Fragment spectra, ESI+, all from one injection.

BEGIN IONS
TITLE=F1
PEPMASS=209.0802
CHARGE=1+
55.0185 27 C3H3O+ (C8H10O3 lost)
59.0498 33 C3H7O+ (C8H6O3 lost)
73.0651 21 C4H9O+ (C7H4O3 lost)
81.0702 11 C6H9+ (C5H4O4 lost)
84.9600 11
89.0601 11 C4H9O2+ (C7H4O2 lost)
91.0544 10 C7H7+ (C4H6O4 lost)
93.0700 21 C7H9+ (C4H4O4 lost)
99.0442 22 C5H7O2+ (C6H6O2 lost)
103.0543 20 C8H7+ (C3H6O4 lost)
107.0493 11 C7H7O+ (C4H6O3 lost)
107.0859 14 C8H11+ (C3H2O4 lost)
109.1014 16 C8H13+ (C3O4 lost)
121.0646 38 C8H9O+ (C3H4O3 lost)
121.1013 12 C9H13+ (C2O4 lost)
123.0803 11 C8H11O+ (C3H2O3 lost)
131.0491 16 C9H7O+ (C2H6O3 lost)
133.1011 19
145.0282 39 C9H5O2+ (C2H8O2 lost)
149.0592 61 C9H9O2+ (C2H4O2 lost)
149.0961 10
151.1118 16
153.0546 16 C8H9O3+ (C3H4O lost)
173.1322 13
177.0541 100 C10H9O3+ (CH4O lost)
181.0858 16 C10H13O3+ (CO lost)
191.0693 45 C11H11O3+ (H2O lost)
209.0799 58 C11H13O4+ precursor
END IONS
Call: Ion formula C11H13O4+; adduct and structure open. Likely class: Phenols. Estimated probability 1.00. RT = 8.0 min

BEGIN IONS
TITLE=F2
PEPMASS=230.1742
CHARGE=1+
55.0549 6 C4H7+ (C8H17NO3 lost)
58.0657 6 C3H8N+ (C9H16O3 lost)
67.0550 8 C5H7+ (C7H17NO3 lost)
81.0703 10 C6H9+ (C6H15NO3 lost)
83.0860 10 C6H11+ (C6H13NO3 lost)
93.0703 6 C7H9+ (C5H15NO3 lost)
95.0861 11 C7H11+ (C5H13NO3 lost)
107.0853 9 C8H11+ (C4H13NO3 lost)
109.1013 11 C8H13+ (C4H11NO3 lost)
111.0446 8 C6H7O2+ (C6H17NO lost)
111.0806 7 C7H11O+ (C5H13NO2 lost)
111.1322 5
121.1013 6 C9H13+ (C3H11NO3 lost)
125.0959 5 C8H13O+ (C4H11NO2 lost)
129.0554 8 C6H9O3+ (C6H15N lost)
149.1319 45 C11H17+ (CH7NO3 lost)
159.1170 9 C12H15+ (H9NO3 lost)
166.1584 51 C11H20N+ (CH2O2 + H2O lost)
167.1426 12 C11H19O+ (CH5NO2 lost)
177.1271 6 C12H17O+ (2 H2O + NH3 lost)
184.1709 8
194.1537 45 C12H20NO+ (2 H2O lost)
206.9405 53
207.9487 27
212.1640 100 C12H22NO2+ (H2O lost)
END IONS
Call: Ion formula C12H24NO3+; adduct and structure open. Estimated probability 1.00. RT = 8.2 min

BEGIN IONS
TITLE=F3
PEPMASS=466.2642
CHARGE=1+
101.0593 4 C5H9O2+
111.0442 24 C6H7O2+
125.0961 6 C8H13O+
169.0853 18 C9H13O3+
187.0963 55 C9H15O4+
227.1276 23 C12H19O4+
245.1376 100 C12H21O5+
246.1411 7
373.1835 8 C18H29O8+ (C3H11NO2 lost)
451.3622 5
END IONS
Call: C21H40NO10+; most likely C21H36O10 as [M+NH4]+. No structure assigned. Estimated probability 0.95. RT = 8.3 min.
Ranked candidates for C21H36O10 [M+NH4]+: 0.06 CC(O)COC(=O)CCCCC(=O)OCC(C)OC(=O)CCCCC(=O)OCC(C)O (in silico) | 0.04 CC(COC(=O)CCCCC(=O)O)OCC(C)OCC(C)OC(=O)CCCCC(=O)O | 0.90 something else

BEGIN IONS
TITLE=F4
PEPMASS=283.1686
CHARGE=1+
107.0492 100 C7H7O+ (C12H16O lost)
108.0526 5
133.0648 6 C9H9O+ (C10H14O lost)
147.0804 5 C10H11O+ (C9H12O lost)
189.1271 13 C13H17O+ (C6H6O lost)
261.0414 11
END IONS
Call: Ion formula C19H23O2+; adduct and structure open. Estimated probability 1.00. RT = 8.0 min.
Ranked candidates for C19H24O3 [M+H-H2O]+: 0.10 Centrolobol, Oc1ccc(CCCCC(O)CCc2ccc(O)cc2)cc1 | 0.90 something else

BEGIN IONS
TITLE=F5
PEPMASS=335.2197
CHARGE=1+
107.0491 100 C7H7O+
108.0530 10
114.0917 37
121.0656 7 C8H9O+
125.0965 12 C8H13O+
133.0647 17 C9H9O+
149.0231 36 C8H5O3+ (C12H26O lost)
169.9693 8
177.0543 13 C10H9O3+ (C10H22O lost)
187.1116 15 C13H15O+ (C7H16O3 lost)
232.2739 7
268.9785 9
285.0094 14
291.6818 8
END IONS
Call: Ion formula C20H31O4+; adduct and structure open. Estimated probability 0.90. RT = 8.2 min

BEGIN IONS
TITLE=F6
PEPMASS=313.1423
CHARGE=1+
91.0545 100 C7H7+
92.0580 5
149.0229 43 C8H5O3+ (C11H16O lost)
151.0385 26 C8H7O3+ (C11H14O lost)
END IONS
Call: [M+H]+ of C19H20O4: Benzyl butyl phthalate, CCCCOC(=O)c1ccccc1C(=O)OCc1ccccc1, or an isomer much like it. Likely class: Benzene and substituted derivatives. Estimated probability 0.96. RT = 7.7 min.
Ranked candidates for C19H20O4 [M+H]+: 0.47 Benzyl butyl phthalate, CCCCOC(=O)c1ccccc1C(=O)OCc1ccccc1 | 0.53 something else

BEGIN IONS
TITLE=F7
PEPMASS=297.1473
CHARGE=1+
59.0497 5 C3H7O+
74.0969 8
81.0701 5 C6H9+
95.0860 6 C7H11+
99.0440 5 C5H7O2+ (C14H14O lost)
107.0493 49 C7H7O+ (C12H14O2 lost)
109.0649 20 C7H9O+ (C12H12O2 lost)
111.0801 16 C7H11O+ (C12H10O2 lost)
114.0914 6
121.1017 5 C9H13+ (C10H8O3 lost)
127.1119 7 C8H15O+ (C11H6O2 lost)
131.0488 50 C9H7O+ (C10H14O2 lost)
132.0570 25 C9H8O+•
133.0645 100 C9H9O+ (C10H12O2 lost)
133.1011 5 C10H13+ (C9H8O3 lost)
149.0228 34 C8H5O3+ (C11H16 lost)
175.1110 14 C12H15O+ (C7H6O2 lost)
177.0921 7 C11H13O2+ (C8H8O lost)
199.0744 34 C13H11O2+ (C6H10O lost)
205.9060 5
211.0749 71 C14H11O2+ (C5H10O lost)
212.0798 8
223.0751 6 C15H11O2+ (C4H10O lost)
225.0909 28 C15H13O2+ (C4H8O lost)
237.0901 55 C16H13O2+ (C3H8O lost)
238.0945 5
241.0853 5 C15H13O3+ (C4H8 lost)
279.1360 63 C19H19O2+ (H2O lost)
END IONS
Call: C19H21O3+; most likely C19H20O3 as [M+H]+. No structure assigned. Estimated probability 0.96. RT = 8.1 min.
Ranked candidates for C19H20O3 [M+H]+: 0.09 acerogenin C, O=C1CCCCc2ccc(O)c(c2)Oc2ccc(cc2)CC1 | 0.05 Acerogenin L, O=C1CCCCc2ccc(cc2)Oc2cc(ccc2O)CC1 | 0.86 something else

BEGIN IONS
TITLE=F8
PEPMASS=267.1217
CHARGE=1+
98.9844 6
131.0852 7 C10H11+ (C4H8O5 lost)
159.0800 20 C11H11O+ (C3H8O4 lost)
161.0954 5 C11H13O+ (C3H6O4 lost)
187.0750 15 C12H11O2+ (C2H8O3 lost)
189.0903 8 C12H13O2+ (C2H6O3 lost)
204.0780 6
219.1004 5 C13H15O3+ (CH4O2 lost)
231.1017 6 C14H15O3+ (2 H2O lost)
249.1113 100 C14H17O4+ (H2O lost)
250.1149 12
END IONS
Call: C14H19O5+; most likely C14H18O5 as [M+H]+. No structure assigned. Estimated probability 0.93. RT = 7.6 min

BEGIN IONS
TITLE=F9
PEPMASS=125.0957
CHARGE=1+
55.0549 8 C4H7+ (C4H6O lost)
67.0546 7 C5H7+ (C3H6O lost)
69.0339 9 C4H5O+ (C4H8 lost)
69.0703 8 C5H9+ (C3H4O lost)
79.0546 23 C6H7+ (C2H6O lost)
81.0702 26 C6H9+ (C2H4O lost)
83.0497 19 C5H7O+ (C3H6 lost)
84.9602 5
91.0551 4 C7H7+ (CH6O lost)
97.0650 17 C6H9O+ (C2H4 lost)
97.1014 8 C7H13+ (CO lost)
98.0251 4
105.0698 4
107.0857 30 C8H11+ (H2O lost)
111.0197 5
125.0960 100 C8H13O+ precursor
END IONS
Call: Ion formula C8H13O+; adduct and structure open. Estimated probability 1.00. RT = 8.1 min

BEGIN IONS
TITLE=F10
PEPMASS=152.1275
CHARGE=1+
59.0498 15 C3H7O+ (C3H11NO2 lost)
73.0653 100 C4H9O+ (C2H9NO2 lost)
89.0600 55 C4H9O2+ (C2H9NO lost)
107.0855 5
117.0909 16 C6H13O2+ (H2O + NH3 lost)
135.1012 36 C6H15O3+ (NH3 lost)
END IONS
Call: C6H18NO3+; most likely C6H14O3 as [M+NH4]+. No structure assigned. Likely class: Organooxygen compounds. Estimated probability 0.99. RT = 8.1 min.
Ranked candidates for C6H14O3 [M+NH4]+: 0.50 2-(2-Ethoxyethoxy)ethanol, CCOCCOCCO | 0.50 something else

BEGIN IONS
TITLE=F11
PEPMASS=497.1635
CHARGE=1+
107.0492 100 C7H7O+
108.0526 10
133.0645 22 C9H9O+
147.0801 11 C10H11O+
151.0386 56 C8H7O3+
161.0954 5 C11H13O+
169.0490 8 C8H9O4+
185.0806 11 C9H13O4+
187.1113 24 C13H15O+
188.1149 5
281.1530 7 C19H21O2+
295.0811 4 C14H15O7+
END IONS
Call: C23H29O12+; most likely C23H28O12 as [M+H]+. No structure assigned. Likely class: Tannins. Estimated probability 0.99. RT = 7.9 min.
Ranked candidates for C23H28O12 [M+H]+: 0.13 COc1cc(C(=O)OCC2OC(Oc3cc(OC)c(OC)c(OC)c3)C(O)C(O)C2O)ccc1O | 0.87 something else

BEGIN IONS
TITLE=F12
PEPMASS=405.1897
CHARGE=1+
131.0488 5 C9H7O+
161.0593 8 C10H9O2+
163.0749 19 C10H11O2+
167.0699 100 C9H11O3+
168.0733 6
181.0851 6 C10H13O3+
193.0855 26 C11H13O3+
END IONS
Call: Ion formula C22H29O7+; adduct and structure open. Estimated probability 1.00. RT = 7.6 min

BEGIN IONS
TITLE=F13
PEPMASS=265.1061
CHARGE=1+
117.0696 14 C9H9+ (C5H8O5 lost)
145.0643 66 C10H9O+ (C4H8O4 lost)
173.0592 100 C11H9O2+ (C3H8O3 lost)
190.0618 42 C11H10O3+•
203.0698 16 C12H11O3+ (C2H6O2 lost)
205.0854 57 C12H13O3+ (C2H4O2 lost)
217.0852 49 C13H13O3+ (CH4O2 lost)
END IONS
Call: Ion formula C14H17O5+; adduct and structure open. Estimated probability 1.00. RT = 7.7 min

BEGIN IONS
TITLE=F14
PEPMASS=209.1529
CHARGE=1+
59.0498 39 C3H7O+ (C10H14O lost)
71.0496 18 C4H7O+ (C9H14O lost)
73.0653 17 C4H9O+ (C9H12O lost)
81.0701 10 C6H9+ (C7H12O2 lost)
89.0599 9
93.0701 24 C7H9+ (C6H12O2 lost)
95.0858 10 C7H11+ (C6H10O2 lost)
99.0441 30 C5H7O2+ (C8H14 lost)
99.0806 16 C6H11O+ (C7H10O lost)
105.0703 7 C8H9+ (C5H12O2 lost)
107.0858 22 C8H11+ (C5H10O2 lost)
109.0649 17 C7H9O+ (C6H12O lost)
109.1010 36 C8H13+ (C5H8O2 lost)
119.0855 9 C9H11+ (C4H10O2 lost)
121.1011 24 C9H13+ (C4H8O2 lost)
123.0803 86 C8H11O+ (C5H10O lost)
125.0960 7 C8H13O+ (C5H8O lost)
127.1114 7 C8H15O+ (C5H6O lost)
131.0855 8 C10H11+ (C3H10O2 lost)
133.1006 47 C10H13+ (C3H8O2 lost)
135.0804 15 C9H11O+ (C4H10O lost)
149.1322 30 C11H17+ (C2H4O2 lost)
151.1113 100 C10H15O+ (C3H6O lost)
153.0906 10 C9H13O2+ (C4H8 lost)
167.1431 14 C11H19O+ (C2H2O lost)
173.1321 34 C13H17+ (2 H2O lost)
191.1427 30 C13H19O+ (H2O lost)
209.1529 47 C13H21O2+ precursor
END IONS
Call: Ion formula C13H21O2+; adduct and structure open. Estimated probability 1.00. RT = 7.7 min

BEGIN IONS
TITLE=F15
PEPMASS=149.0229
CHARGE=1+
59.0498 5
65.0391 2 C5H5+ (C3O3 lost)
73.0653 11
87.0445 1
93.0336 1 C6H5O+ (C2O2 lost)
105.0334 1 C7H5O+ (CO2 lost)
121.0284 14 C7H5O2+ (CO lost)
149.0230 100 C8H5O3+ precursor
END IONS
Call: Ion formula C8H5O3+; adduct and structure open. Estimated probability 1.00. RT = 7.5 min

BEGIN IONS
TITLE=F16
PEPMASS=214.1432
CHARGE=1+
95.0856 6 C7H11+ (C4H9NO3 lost)
109.1012 10 C8H13+ (C3H7NO3 lost)
127.1115 15 C8H15O+ (C3H5NO2 lost)
131.9297 7
141.0001 6
168.1379 39 C10H18NO+ (CH2O2 lost)
187.0500 28
196.1329 100 C11H18NO2+ (H2O lost)
197.1365 10
214.1422 10 C11H20NO3+ precursor
END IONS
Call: Ion formula C11H20NO3+; adduct and structure open. Estimated probability 1.00. RT = 7.8 min

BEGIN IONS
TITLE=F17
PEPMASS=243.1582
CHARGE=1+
67.0547 18 C5H7+ (C8H16O4 lost)
73.0653 36 C4H9O+ (C9H14O3 lost)
81.0701 38 C6H9+ (C7H14O4 lost)
85.0651 21 C5H9O+ (C8H14O3 lost)
93.0701 67 C7H9+ (C6H14O4 lost)
95.0858 69 C7H11+ (C6H12O4 lost)
97.0652 100 C6H9O+ (C7H14O3 lost)
99.0806 24 C6H11O+ (C7H12O3 lost)
101.0598 18 C5H9O2+ (C8H14O2 lost)
105.0702 29 C8H9+ (C5H14O4 lost)
107.0859 71 C8H11+ (C5H12O4 lost)
109.0649 19 C7H9O+ (C6H14O3 lost)
109.1014 19 C8H13+ (C5H10O4 lost)
111.0805 19 C7H11O+ (C6H12O3 lost)
114.0914 18
119.0859 18 C9H11+ (C4H12O4 lost)
121.1011 20 C9H13+ (C4H10O4 lost)
123.0804 19 C8H11O+ (C5H12O3 lost)
135.0794 17
137.0966 18 C9H13O+ (C4H10O3 lost)
137.1324 22 C10H17+ (C3H6O4 lost)
141.0909 75 C8H13O2+ (C5H10O2 lost)
147.1166 31 C11H15+ (C2H8O4 lost)
149.0961 76 C10H13O+ (C3H10O3 lost)
165.1271 39 C11H17O+ (C2H6O3 lost)
183.1019 62 C10H15O3+ (C3H8O lost)
183.1367 55 C11H19O2+ (C2H4O2 lost)
207.1378 88 C13H19O2+ (2 H2O lost)
END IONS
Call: C13H23O4+; most likely C13H22O4 as [M+H]+. No structure assigned. Estimated probability 0.92. RT = 7.8 min

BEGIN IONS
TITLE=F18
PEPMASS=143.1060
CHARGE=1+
55.0549 73 C4H7+ (C4H8O2 lost)
59.0498 10 C3H7O+ (C5H8O lost)
60.0450 8
67.0549 7 C5H7+ (C3H8O2 lost)
69.0452 31
69.0703 26 C5H9+ (C3H6O2 lost)
71.0497 38 C4H7O+ (C4H8O lost)
72.9187 6
78.9976 6
79.0184 25
79.0547 10 C6H7+ (C2H8O2 lost)
81.0702 22 C6H9+ (C2H6O2 lost)
83.0497 8 C5H7O+ (C3H8O lost)
83.0858 81 C6H11+ (C2H4O2 lost)
84.9600 10
85.0654 41 C5H9O+ (C3H6O lost)
88.0237 9
88.0759 6
96.0445 9
97.0650 30 C6H9O+ (C2H6O lost)
97.1014 100 C7H13+ (CH2O2 lost)
98.1045 6
102.0134 24
107.0855 40 C8H11+ (2 H2O lost)
120.0233 46
125.0595 7
125.0959 39 C8H13O+ (H2O lost)
143.1064 42 C8H15O2+ precursor
END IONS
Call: C8H15O2+; most likely C8H14O2 as [M+H]+. No structure assigned. Estimated probability 0.72. RT = 8.1 min.
Ranked candidates for C8H14O2 [M+H]+: 0.08 CCCC1CCCC(=O)O1 | 0.04 gamma-Octanolactone, CCCCC1CCC(=O)O1 | 0.88 something else

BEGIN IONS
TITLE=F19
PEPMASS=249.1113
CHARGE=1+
114.0913 3
129.0697 4 C10H9+ (C4H8O4 lost)
131.0853 8 C10H11+ (C4H6O4 lost)
135.1012 1
143.0851 2 C11H11+ (C3H6O4 lost)
144.0564 2
145.0645 2 C10H9O+ (C4H8O3 lost)
149.0230 4 C8H5O3+ (C6H12O lost)
157.0643 4 C11H9O+ (C3H8O3 lost)
159.0800 24 C11H11O+ (C3H6O3 lost)
160.0833 3
161.0957 12 C11H13O+ (C3H4O3 lost)
163.1324 1
171.0796 5 C12H11O+ (C2H6O3 lost)
173.0591 1 C11H9O2+ (C3H8O2 lost)
177.0535 2 C10H9O3+ (C4H8O lost)
187.0750 19 C12H11O2+ (C2H6O2 lost)
189.0905 12 C12H13O2+ (C2H4O2 lost)
199.0744 3 C13H11O2+ (CH6O2 lost)
204.0773 8 C12H12O3+•
205.0844 3 C12H13O3+ (C2H4O lost)
216.0773 3 C13H12O3+•
217.0853 2 C13H13O3+ (CH4O lost)
219.1010 3 C13H15O3+ (CH2O lost)
221.1169 6 C13H17O3+ (CO lost)
227.1634 3
231.1016 8 C14H15O3+ (H2O lost)
249.1114 100 C14H17O4+ precursor
END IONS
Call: Ion formula C14H17O4+; adduct and structure open. Estimated probability 1.00. RT = 7.6 min

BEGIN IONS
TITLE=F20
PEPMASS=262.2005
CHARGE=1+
85.0653 5 C5H9O+ (C8H19NO3 lost)
93.0702 5 C7H9+ (C6H19NO4 lost)
95.0857 5 C7H11+ (C6H17NO4 lost)
99.0442 9 C5H7O2+ (C8H21NO2 lost)
99.0806 9 C6H11O+ (C7H17NO3 lost)
109.1013 100 C8H13+ (C5H15NO4 lost)
121.1009 5 C9H13+ (C4H15NO4 lost)
123.0804 14 C8H11O+ (C5H17NO3 lost)
127.0753 6 C7H11O2+ (C6H17NO2 lost)
127.1116 40 C8H15O+ (C5H13NO3 lost)
133.1010 7 C10H13+ (C3H15NO4 lost)
149.1324 8 C11H17+ (C2H11NO4 lost)
151.1113 30 C10H15O+ (C3H13NO3 lost)
153.0914 5
167.1430 7 C11H19O+ (C2H9NO3 lost)
169.1218 10 C10H17O2+ (C3H11NO2 lost)
173.1320 9 C13H17+ (H11NO4 lost)
191.1431 23 C13H19O+ (H9NO3 lost)
209.1531 79 C13H21O2+ (2 H2O + NH3 lost)
210.1568 7
227.1639 32 C13H23O3+ (H2O + NH3 lost)
END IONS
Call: C13H28NO4+; most likely C13H24O4 as [M+NH4]+. No structure assigned. Estimated probability 0.99. RT = 7.6 min.
Ranked candidates for C13H24O4 [M+NH4]+: 0.11 CC(=O)CCC(O)C1(C)CCC(C(C)(C)O)O1 | 0.89 something else

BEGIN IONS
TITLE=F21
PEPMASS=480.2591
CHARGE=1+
85.0286 6 C4H5O2+
107.0492 100 C7H7O+
108.0527 5
133.0645 8 C9H9O+
147.0801 8 C10H11O+
189.1268 29 C13H17O+
283.1683 16 C19H23O2+ (C6H15NO6 lost)
END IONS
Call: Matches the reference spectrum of 2-[1,7-bis(4-hydroxyphenyl)heptan-3-yloxy]-6-(hydroxymethyl)oxane-3,4,5-triol. Formula C25H34O8, ion [M+NH4]+, structure OCC1OC(OC(CCCCc2ccc(O)cc2)CCc2ccc(O)cc2)C(O)C(O)C1O. Isomers are not excluded. Compound class: Diarylheptanoids. RT = 8.0 min

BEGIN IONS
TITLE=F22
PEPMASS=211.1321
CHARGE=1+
59.0497 15 C3H7O+ (C9H12O2 lost)
81.0704 5 C6H9+ (C6H10O3 lost)
89.0601 20
91.0546 5 C7H7+ (C5H12O3 lost)
95.0495 6 C6H7O+ (C6H12O2 lost)
95.0857 6 C7H11+ (C5H8O3 lost)
99.0444 12 C5H7O2+ (C7H12O lost)
105.0336 51 C7H5O+ (C5H14O2 lost)
105.0701 6 C8H9+ (C4H10O3 lost)
107.0857 15 C8H11+ (C4H8O3 lost)
109.0649 5 C7H9O+ (C5H10O2 lost)
109.1015 12 C8H13+ (C4H6O3 lost)
119.0855 4 C9H11+ (C3H8O3 lost)
123.1172 5 C9H15+ (C3H4O3 lost)
128.9510 14
133.0859 5
133.1015 17 C10H13+ (C2H6O3 lost)
135.1169 5 C10H15+ (C2H4O3 lost)
149.0593 100 C9H9O2+ (C3H10O lost)
151.1114 4 C10H15O+ (C2H4O2 lost)
153.0909 8 C9H13O2+ (C3H6O lost)
175.1119 7 C12H15O+ (2 H2O lost)
175.1483 12
193.1221 5 C12H17O2+ (H2O lost)
193.1581 4
195.1225 6
END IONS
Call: Ion formula C12H19O3+; adduct and structure open. Estimated probability 0.99. RT = 8.1 min

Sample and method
Listed for the study as a whole: Bacteria, Fungi
MS platform: Q Exactive Plus
Material: building material coupon swab
Setting: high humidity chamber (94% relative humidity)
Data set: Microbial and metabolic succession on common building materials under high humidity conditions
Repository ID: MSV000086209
